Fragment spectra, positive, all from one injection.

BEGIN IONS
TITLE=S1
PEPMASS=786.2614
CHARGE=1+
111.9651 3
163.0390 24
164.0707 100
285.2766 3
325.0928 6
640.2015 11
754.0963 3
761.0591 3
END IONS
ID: Ion C38H44NO17+, likely [M+H]+ of C38H43NO17; structure open. (p = 0.98). Retention time: 193 s.
Peaks:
- 163.0390 C9H7O3+
- 164.0707 C9H10NO2+
- 325.0928 C15H17O8+
- 640.2015 C29H36O16+•

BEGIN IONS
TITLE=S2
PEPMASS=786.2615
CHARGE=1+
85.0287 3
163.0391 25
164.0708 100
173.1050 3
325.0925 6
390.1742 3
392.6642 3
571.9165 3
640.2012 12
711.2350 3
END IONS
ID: Ion C38H44NO17+, likely [M+H]+ of C38H43NO17; structure open. Class: Cinnamic acids and derivatives. (p = 0.98). Retention time: 194 s.
Peaks:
- 163.0391 C9H7O3+
- 164.0708 C9H10NO2+
- 325.0925 C15H17O8+
- 640.2012 C29H36O16+•

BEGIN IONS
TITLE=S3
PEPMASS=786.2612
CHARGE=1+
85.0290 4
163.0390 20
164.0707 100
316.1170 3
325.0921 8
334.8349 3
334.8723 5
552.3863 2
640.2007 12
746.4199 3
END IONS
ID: Ion C38H44NO17+, likely [M+H]+ of C38H43NO17; structure open. (p = 0.98). Retention time: 195 s.
Peaks:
- 85.0290 C4H5O2+
- 163.0390 C9H7O3+
- 164.0707 C9H10NO2+
- 325.0921 C15H17O8+
- 640.2007 C29H36O16+•

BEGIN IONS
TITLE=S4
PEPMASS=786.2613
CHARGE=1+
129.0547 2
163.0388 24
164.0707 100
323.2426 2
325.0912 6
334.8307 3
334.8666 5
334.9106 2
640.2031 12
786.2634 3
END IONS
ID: Ion C38H44NO17+, likely [M+H]+ of C38H43NO17; structure open. Class: Cinnamic acids and derivatives. (p = 0.98). Retention time: 196 s.
Peaks:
- 163.0388 C9H7O3+
- 164.0707 C9H10NO2+
- 640.2031 C32H34NO13+ (loss of C6H10O4)
- 786.2634 precursor

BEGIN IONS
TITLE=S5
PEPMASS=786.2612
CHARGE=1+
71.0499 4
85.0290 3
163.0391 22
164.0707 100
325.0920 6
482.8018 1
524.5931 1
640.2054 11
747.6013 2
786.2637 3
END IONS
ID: Ion C38H44NO17+, likely [M+H]+ of C38H43NO17; structure open. Class: Cinnamic acids and derivatives. (p = 0.98). Retention time: 197 s.
Peaks:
- 163.0391 C9H7O3+
- 164.0707 C9H10NO2+
- 325.0920 C15H17O8+
- 640.2054 C32H34NO13+ (loss of C6H10O4)
- 786.2637 precursor

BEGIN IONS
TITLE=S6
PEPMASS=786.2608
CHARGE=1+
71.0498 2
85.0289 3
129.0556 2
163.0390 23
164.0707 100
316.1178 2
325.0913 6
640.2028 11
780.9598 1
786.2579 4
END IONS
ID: Ion C38H44NO17+, likely [M+H]+ of C38H43NO17; structure open. (p = 0.98). Retention time: 200 s.
Peaks:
- 163.0390 C9H7O3+
- 164.0707 C9H10NO2+
- 640.2028 C32H34NO13+ (loss of C6H10O4)
- 786.2579 precursor

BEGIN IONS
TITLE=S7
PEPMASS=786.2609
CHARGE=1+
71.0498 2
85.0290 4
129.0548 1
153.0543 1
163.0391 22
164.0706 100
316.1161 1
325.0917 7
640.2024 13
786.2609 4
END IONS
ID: Ion C38H44NO17+, likely [M+H]+ of C38H43NO17; structure open. (p = 0.98). Retention time: 201 s.
Peaks:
- 163.0391 C9H7O3+
- 164.0706 C9H10NO2+
- 325.0917 C15H17O8+
- 786.2609 precursor

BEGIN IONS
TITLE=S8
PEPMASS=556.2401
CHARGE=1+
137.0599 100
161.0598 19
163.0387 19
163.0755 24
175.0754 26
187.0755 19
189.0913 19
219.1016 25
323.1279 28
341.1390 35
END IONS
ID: [M+NH4]+ of C26H34O12; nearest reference COc1cc(C(O)C2COC(c3ccc(OC4OC(CO)C(O)C(O)C4O)c(OC)c3)C2CO)ccc1O, or a close isomer. The isomer olivil 4-O-glucopyranoside (COc1cc(CC2(O)COC(c3ccc(OC4OC(CO)C(O)C(O)C4O)c(OC)c3)C2CO)ccc1O) fits about as well. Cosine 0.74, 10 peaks. Retention time: 201 s.
Peaks:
- 137.0599 C8H9O2+
- 163.0755 C10H11O2+
- 175.0754 C11H11O2+
- 187.0755 C12H11O2+
- 189.0913 C12H13O2+

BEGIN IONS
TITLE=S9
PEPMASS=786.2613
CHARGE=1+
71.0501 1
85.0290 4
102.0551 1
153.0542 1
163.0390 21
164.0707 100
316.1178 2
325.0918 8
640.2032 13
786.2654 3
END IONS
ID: Ion C38H44NO17+, likely [M+H]+ of C38H43NO17; structure open. Class: Cinnamic acids and derivatives. (p = 0.98). Retention time: 202 s.
Peaks:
- 163.0390 C9H7O3+
- 164.0707 C9H10NO2+
- 325.0918 C15H17O8+
- 640.2032 C32H34NO13+ (loss of C6H10O4)
- 786.2654 precursor

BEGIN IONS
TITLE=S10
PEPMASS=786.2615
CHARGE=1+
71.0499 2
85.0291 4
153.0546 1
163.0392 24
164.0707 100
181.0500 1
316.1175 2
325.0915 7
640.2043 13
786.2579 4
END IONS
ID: Ion C38H44NO17+, likely [M+H]+ of C38H43NO17; structure open. Class: Cinnamic acids and derivatives. (p = 0.98). Retention time: 204 s.
Peaks:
- 163.0392 C9H7O3+
- 164.0707 C9H10NO2+
- 325.0915 C15H17O8+
- 640.2043 C32H34NO13+ (loss of C6H10O4)
- 786.2579 precursor

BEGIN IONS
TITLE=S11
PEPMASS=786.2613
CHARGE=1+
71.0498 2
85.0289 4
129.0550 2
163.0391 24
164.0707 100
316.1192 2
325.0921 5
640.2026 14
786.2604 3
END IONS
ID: Ion C38H44NO17+, likely [M+H]+ of C38H43NO17; structure open. Class: Cinnamic acids and derivatives. (p = 0.98). Retention time: 205 s.
Peaks:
- 85.0289 C4H5O2+
- 163.0391 C9H7O3+
- 164.0707 C9H10NO2+
- 325.0921 C15H17O8+
- 640.2026 C32H34NO13+ (loss of C6H10O4)
- 786.2604 precursor

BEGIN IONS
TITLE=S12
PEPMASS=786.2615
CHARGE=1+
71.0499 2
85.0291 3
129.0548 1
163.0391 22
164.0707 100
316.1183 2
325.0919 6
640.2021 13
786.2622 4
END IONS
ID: Ion C38H44NO17+, likely [M+H]+ of C38H43NO17; structure open. Class: Cinnamic acids and derivatives. (p = 0.98). Retention time: 206 s.
Peaks:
- 163.0391 C9H7O3+
- 164.0707 C9H10NO2+
- 325.0919 C15H17O8+
- 786.2622 precursor

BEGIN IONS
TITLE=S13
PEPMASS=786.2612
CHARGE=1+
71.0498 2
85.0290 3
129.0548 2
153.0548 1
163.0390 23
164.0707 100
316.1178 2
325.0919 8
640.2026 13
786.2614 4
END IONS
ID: Ion C38H44NO17+, likely [M+H]+ of C38H43NO17; structure open. Class: Cinnamic acids and derivatives. (p = 0.98). Retention time: 207 s.
Peaks:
- 163.0390 C9H7O3+
- 164.0707 C9H10NO2+
- 325.0919 C15H17O8+
- 640.2026 C32H34NO13+ (loss of C6H10O4)
- 786.2614 precursor

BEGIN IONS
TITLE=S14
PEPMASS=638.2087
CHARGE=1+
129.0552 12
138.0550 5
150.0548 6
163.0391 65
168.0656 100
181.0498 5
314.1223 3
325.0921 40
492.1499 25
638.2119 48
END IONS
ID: The ion is C29H36NO15+. (p = 0.99). Retention time: 208 s.
Peaks:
- 129.0552 C6H9O3+
- 138.0550 C7H8NO2+
- 150.0548 C8H8NO2+
- 163.0391 C9H7O3+
- 168.0656 C8H10NO3+
- 181.0498 C9H9O4+
- 325.0921 C15H17O8+
- 492.1499 C23H26NO11+ (loss of C6H10O4)
- 638.2119 precursor

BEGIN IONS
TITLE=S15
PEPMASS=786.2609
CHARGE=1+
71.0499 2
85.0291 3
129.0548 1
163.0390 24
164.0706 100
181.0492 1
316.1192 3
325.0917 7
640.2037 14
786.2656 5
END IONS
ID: Ion C38H44NO17+, likely [M+H]+ of C38H43NO17; structure open. Class: Cinnamic acids and derivatives. (p = 0.98). Retention time: 209 s.
Peaks:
- 163.0390 C9H7O3+
- 164.0706 C9H10NO2+
- 325.0917 C15H17O8+
- 640.2037 C32H34NO13+ (loss of C6H10O4)
- 786.2656 precursor

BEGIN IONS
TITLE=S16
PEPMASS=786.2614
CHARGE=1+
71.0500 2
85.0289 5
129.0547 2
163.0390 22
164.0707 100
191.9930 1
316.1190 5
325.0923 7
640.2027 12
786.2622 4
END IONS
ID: Ion C38H44NO17+, likely [M+H]+ of C38H43NO17; structure open. Class: Cinnamic acids and derivatives. (p = 0.98). Retention time: 210 s.
Peaks:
- 85.0289 C4H5O2+
- 163.0390 C9H7O3+
- 164.0707 C9H10NO2+
- 316.1190 C17H18NO5+
- 325.0923 C15H17O8+
- 640.2027 C32H34NO13+ (loss of C6H10O4)
- 786.2622 precursor

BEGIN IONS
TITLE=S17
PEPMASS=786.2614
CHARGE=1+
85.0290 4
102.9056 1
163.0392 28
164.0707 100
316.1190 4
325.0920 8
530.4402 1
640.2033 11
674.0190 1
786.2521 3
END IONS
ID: Ion C38H44NO17+, likely [M+H]+ of C38H43NO17; structure open. Class: Cinnamic acids and derivatives. (p = 0.98). Retention time: 211 s.
Peaks:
- 163.0392 C9H7O3+
- 164.0707 C9H10NO2+
- 316.1190 C17H18NO5+
- 325.0920 C15H17O8+
- 640.2033 C32H34NO13+ (loss of C6H10O4)

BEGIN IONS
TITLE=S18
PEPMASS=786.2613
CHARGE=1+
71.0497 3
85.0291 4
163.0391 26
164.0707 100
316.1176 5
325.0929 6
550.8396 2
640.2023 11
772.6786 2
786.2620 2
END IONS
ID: Ion C38H44NO17+, likely [M+H]+ of C38H43NO17; structure open. Class: Cinnamic acids and derivatives. (p = 0.98). Retention time: 213 s.
Peaks:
- 163.0391 C9H7O3+
- 164.0707 C9H10NO2+
- 325.0929 C15H17O8+
- 786.2620 precursor

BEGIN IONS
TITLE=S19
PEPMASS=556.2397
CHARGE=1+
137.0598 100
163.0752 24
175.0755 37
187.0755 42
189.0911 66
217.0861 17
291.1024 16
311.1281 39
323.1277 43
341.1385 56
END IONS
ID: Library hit: COc1cc(C(O)C2COC(c3ccc(OC4OC(CO)C(O)C(O)C4O)c(OC)c3)C2CO)ccc1O; C26H34O12; [M+NH4]+. A positional isomer or stereoisomer could give the same spectrum. Retention time: 215 s.
Peaks:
- 137.0598 C8H9O2+
- 163.0752 C10H11O2+
- 175.0755 C11H11O2+
- 187.0755 C12H11O2+
- 189.0911 C12H13O2+
- 217.0861 C13H13O3+
- 291.1024 C19H15O3+

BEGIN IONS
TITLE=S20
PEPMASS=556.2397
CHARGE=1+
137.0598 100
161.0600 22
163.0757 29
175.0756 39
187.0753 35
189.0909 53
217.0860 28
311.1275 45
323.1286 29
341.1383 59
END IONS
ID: C26H34O12, [M+NH4]+, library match (level 2). SMILES COc1cc(C(O)C2COC(c3ccc(OC4OC(CO)C(O)C(O)C4O)c(OC)c3)C2CO)ccc1O Stereochemistry is not determined. Retention time: 216 s.
Peaks:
- 137.0598 C8H9O2+
- 163.0757 C10H11O2+
- 175.0756 C11H11O2+
- 187.0753 C12H11O2+
- 189.0909 C12H13O2+
- 217.0860 C13H13O3+

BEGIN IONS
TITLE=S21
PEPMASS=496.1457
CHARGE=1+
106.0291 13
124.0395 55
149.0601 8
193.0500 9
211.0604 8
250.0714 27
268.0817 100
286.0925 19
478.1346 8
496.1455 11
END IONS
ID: The ion is C22H26NO12+. Class: Prenol lipids. (p = 1.00). Retention time: 217 s.
Peaks:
- 106.0291 C6H4NO+
- 124.0395 C6H6NO2+
- 149.0601 C9H9O2+
- 193.0500 C10H9O4+
- 211.0604 C10H11O5+
- 250.0714 C12H12NO5+
- 268.0817 C12H14NO6+
- 286.0925 C12H16NO7+
- 478.1346 C22H24NO11+ (loss of H2O)
- 496.1455 precursor

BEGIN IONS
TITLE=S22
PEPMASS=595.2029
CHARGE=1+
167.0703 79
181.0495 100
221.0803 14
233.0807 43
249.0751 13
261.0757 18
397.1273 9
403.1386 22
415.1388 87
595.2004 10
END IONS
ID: The ion is C28H35O14+. (p = 1.00). Retention time: 221 s.
Peaks:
- 167.0703 C9H11O3+
- 181.0495 C9H9O4+
- 233.0807 C13H13O4+
- 261.0757 C14H13O5+
- 403.1386 C21H23O8+ (loss of C7H12O6)
- 415.1388 C22H23O8+ (loss of C6H12O6)
- 595.2004 precursor

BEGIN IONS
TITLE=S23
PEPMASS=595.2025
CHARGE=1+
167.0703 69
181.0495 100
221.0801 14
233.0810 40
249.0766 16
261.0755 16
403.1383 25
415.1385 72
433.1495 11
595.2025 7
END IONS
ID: The ion is C28H35O14+. (p = 1.00). Retention time: 223 s.
Peaks:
- 167.0703 C9H11O3+
- 181.0495 C9H9O4+
- 233.0810 C13H13O4+
- 249.0766 C13H13O5+
- 415.1385 C22H23O8+ (loss of C6H12O6)
- 433.1495 C22H25O9+ (loss of C6H10O5)
- 595.2025 precursor

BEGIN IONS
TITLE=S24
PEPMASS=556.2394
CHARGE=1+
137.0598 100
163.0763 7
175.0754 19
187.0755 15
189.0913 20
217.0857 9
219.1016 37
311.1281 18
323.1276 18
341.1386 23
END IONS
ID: [M+NH4]+ of C26H34O12; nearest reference OC(c1ccc(O)c(OC)c1)C1COC(c2ccc(OC3OC(CO)C(O)C(O)C3O)c(OC)c2)C1CO, or a close isomer. Belongs to Lignans, neolignans and related compounds > Lignan glycosides. Retention time: 227 s.
Peaks:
- 137.0598 C8H9O2+
- 163.0763 C10H11O2+
- 175.0754 C11H11O2+
- 187.0755 C12H11O2+
- 189.0913 C12H13O2+
- 217.0857 C13H13O3+

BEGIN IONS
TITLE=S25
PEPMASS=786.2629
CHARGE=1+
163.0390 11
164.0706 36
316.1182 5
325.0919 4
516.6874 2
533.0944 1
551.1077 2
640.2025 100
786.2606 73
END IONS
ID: Ion C38H44NO17+, likely [M+H]+ of C38H43NO17; structure open. Class: Cinnamic acids and derivatives. (p = 0.94). Retention time: 227 s.
Peaks:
- 163.0390 C9H7O3+
- 164.0706 C9H10NO2+
- 316.1182 C17H18NO5+
- 325.0919 C15H17O8+
- 786.2606 precursor

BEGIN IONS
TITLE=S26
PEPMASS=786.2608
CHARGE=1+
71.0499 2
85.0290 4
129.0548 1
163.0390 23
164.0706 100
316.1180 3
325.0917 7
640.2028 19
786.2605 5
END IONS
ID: Ion C38H44NO17+, likely [M+H]+ of C38H43NO17; structure open. (p = 0.98). Retention time: 228 s.
Peaks:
- 163.0390 C9H7O3+
- 164.0706 C9H10NO2+
- 325.0917 C15H17O8+
- 640.2028 C32H34NO13+ (loss of C6H10O4)
- 786.2605 precursor

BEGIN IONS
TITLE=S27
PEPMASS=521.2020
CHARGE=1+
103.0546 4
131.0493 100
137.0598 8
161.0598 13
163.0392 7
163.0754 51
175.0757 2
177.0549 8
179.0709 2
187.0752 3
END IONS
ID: The ion is C26H33O11+. (p = 1.00). Retention time: 228 s.
Peaks:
- 131.0493 C9H7O+
- 137.0598 C8H9O2+
- 161.0598 C10H9O2+
- 163.0392 C9H7O3+
- 163.0754 C10H11O2+
- 177.0549 C10H9O3+

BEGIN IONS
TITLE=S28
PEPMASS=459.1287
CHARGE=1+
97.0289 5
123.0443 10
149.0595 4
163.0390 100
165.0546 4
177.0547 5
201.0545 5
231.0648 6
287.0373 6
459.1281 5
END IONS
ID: The ion is C23H23O10+. Class: Cinnamic acids and derivatives. (p = 0.98). Retention time: 229 s.
Peaks:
- 97.0289 C5H5O2+
- 123.0443 C7H7O2+
- 163.0390 C9H7O3+
- 165.0546 C9H9O3+
- 177.0547 C10H9O3+
- 201.0545 C12H9O3+
- 459.1281 precursor

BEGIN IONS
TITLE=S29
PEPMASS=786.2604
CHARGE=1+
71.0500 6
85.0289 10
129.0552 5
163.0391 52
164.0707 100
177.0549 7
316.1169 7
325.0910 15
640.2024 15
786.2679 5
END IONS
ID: Ion C38H44NO17+, likely [M+H]+ of C38H43NO17; structure open. Class: Cinnamic acids and derivatives. (p = 0.97). Retention time: 230 s.
Peaks:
- 71.0500 C4H7O+
- 85.0289 C4H5O2+
- 129.0552 C6H9O3+
- 163.0391 C9H7O3+
- 164.0707 C9H10NO2+
- 177.0549 C10H9O3+
- 786.2679 precursor

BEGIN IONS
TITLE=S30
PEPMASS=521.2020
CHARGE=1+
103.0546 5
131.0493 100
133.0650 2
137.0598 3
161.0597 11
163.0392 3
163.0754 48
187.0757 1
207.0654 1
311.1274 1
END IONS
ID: The ion is C26H33O11+. (p = 1.00). Retention time: 231 s.
Peaks:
- 103.0546 C8H7+
- 131.0493 C9H7O+
- 161.0597 C10H9O2+
- 163.0754 C10H11O2+

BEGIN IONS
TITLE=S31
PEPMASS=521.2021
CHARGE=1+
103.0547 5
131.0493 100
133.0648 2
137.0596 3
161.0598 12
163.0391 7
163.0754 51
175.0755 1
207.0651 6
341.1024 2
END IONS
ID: The ion is C26H33O11+. (p = 1.00). Retention time: 232 s.
Peaks:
- 103.0547 C8H7+
- 131.0493 C9H7O+
- 161.0598 C10H9O2+
- 163.0391 C9H7O3+
- 163.0754 C10H11O2+
- 207.0651 C11H11O4+

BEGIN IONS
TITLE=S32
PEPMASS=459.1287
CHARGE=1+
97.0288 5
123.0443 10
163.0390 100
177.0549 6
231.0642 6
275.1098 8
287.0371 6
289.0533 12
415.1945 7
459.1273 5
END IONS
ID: The ion is C23H23O10+. (p = 0.98). Retention time: 232 s.
Peaks:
- 97.0288 C5H5O2+
- 123.0443 C7H7O2+
- 163.0390 C9H7O3+
- 177.0549 C10H9O3+
- 459.1273 precursor

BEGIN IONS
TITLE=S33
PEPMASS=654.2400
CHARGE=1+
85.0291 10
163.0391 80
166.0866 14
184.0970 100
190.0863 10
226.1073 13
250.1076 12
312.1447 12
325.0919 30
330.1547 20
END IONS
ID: Ion C30H40NO15+, likely [M+H]+ of C30H39NO15; structure open. Class: Cinnamic acids and derivatives. (p = 0.97). Retention time: 233 s.
Peaks:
- 85.0291 C4H5O2+
- 163.0391 C9H7O3+
- 166.0866 C9H12NO2+
- 184.0970 C9H14NO3+
- 190.0863 C11H12NO2+
- 226.1073 C11H16NO4+
- 250.1076 C13H16NO4+
- 312.1447 C15H22NO6+
- 325.0919 C15H17O8+
- 330.1547 C15H24NO7+

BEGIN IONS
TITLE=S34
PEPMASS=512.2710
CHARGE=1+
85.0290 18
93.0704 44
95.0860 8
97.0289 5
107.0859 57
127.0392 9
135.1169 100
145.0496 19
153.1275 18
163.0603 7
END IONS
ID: Ion C22H42NO12+, likely [M+NH4]+ of C22H38O12; structure open. (p = 0.99). Retention time: 233 s.
Peaks:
- 85.0290 C4H5O2+
- 93.0704 C7H9+
- 95.0860 C7H11+
- 97.0289 C5H5O2+
- 107.0859 C8H11+
- 127.0392 C6H7O3+
- 135.1169 C10H15+
- 145.0496 C6H9O4+
- 153.1275 C10H17O+
- 163.0603 C6H11O5+

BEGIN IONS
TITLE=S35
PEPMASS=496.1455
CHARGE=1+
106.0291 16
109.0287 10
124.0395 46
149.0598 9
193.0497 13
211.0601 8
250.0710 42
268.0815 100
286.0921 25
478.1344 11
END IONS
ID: The ion is C22H26NO12+. Class: Prenol lipids. (p = 1.00). Retention time: 237 s.
Peaks:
- 106.0291 C6H4NO+
- 109.0287 C6H5O2+
- 124.0395 C6H6NO2+
- 149.0598 C9H9O2+
- 193.0497 C10H9O4+
- 211.0601 C10H11O5+
- 250.0710 C12H12NO5+
- 268.0815 C12H14NO6+
- 286.0921 C12H16NO7+
- 478.1344 C22H24NO11+ (loss of H2O)

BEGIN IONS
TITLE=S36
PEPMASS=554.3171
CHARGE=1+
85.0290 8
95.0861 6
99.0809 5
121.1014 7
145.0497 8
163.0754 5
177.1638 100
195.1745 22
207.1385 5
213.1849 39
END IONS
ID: Ion C25H48NO12+, likely [M+NH4]+ of C25H44O12; structure open. (p = 0.99). Retention time: 237 s.
Peaks:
- 85.0290 C4H5O2+
- 95.0861 C7H11+
- 99.0809 C6H11O+
- 121.1014 C9H13+
- 145.0497 C6H9O4+
- 163.0754 C10H11O2+
- 177.1638 C13H21+
- 195.1745 C13H23O+
- 207.1385 C13H19O2+
- 213.1849 C13H25O2+

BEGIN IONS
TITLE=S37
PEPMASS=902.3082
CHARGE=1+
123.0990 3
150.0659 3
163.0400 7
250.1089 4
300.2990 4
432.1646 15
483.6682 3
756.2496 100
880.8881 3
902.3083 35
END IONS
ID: Not annotated. Retention time: 238 s.

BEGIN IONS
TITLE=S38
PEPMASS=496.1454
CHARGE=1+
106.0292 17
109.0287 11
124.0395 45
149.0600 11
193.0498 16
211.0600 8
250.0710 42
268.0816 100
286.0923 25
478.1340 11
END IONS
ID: The ion is C22H26NO12+. (p = 1.00). Retention time: 238 s.
Peaks:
- 106.0292 C6H4NO+
- 109.0287 C6H5O2+
- 124.0395 C6H6NO2+
- 149.0600 C9H9O2+
- 193.0498 C10H9O4+
- 211.0600 C10H11O5+
- 250.0710 C12H12NO5+
- 268.0816 C12H14NO6+
- 286.0923 C12H16NO7+
- 478.1340 C22H24NO11+ (loss of H2O)

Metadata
Sample origin: Forsythia
MS platform: Orbitrap Fusion
Setting: botanical garden, adult live plants
Material: leaf
Dataset: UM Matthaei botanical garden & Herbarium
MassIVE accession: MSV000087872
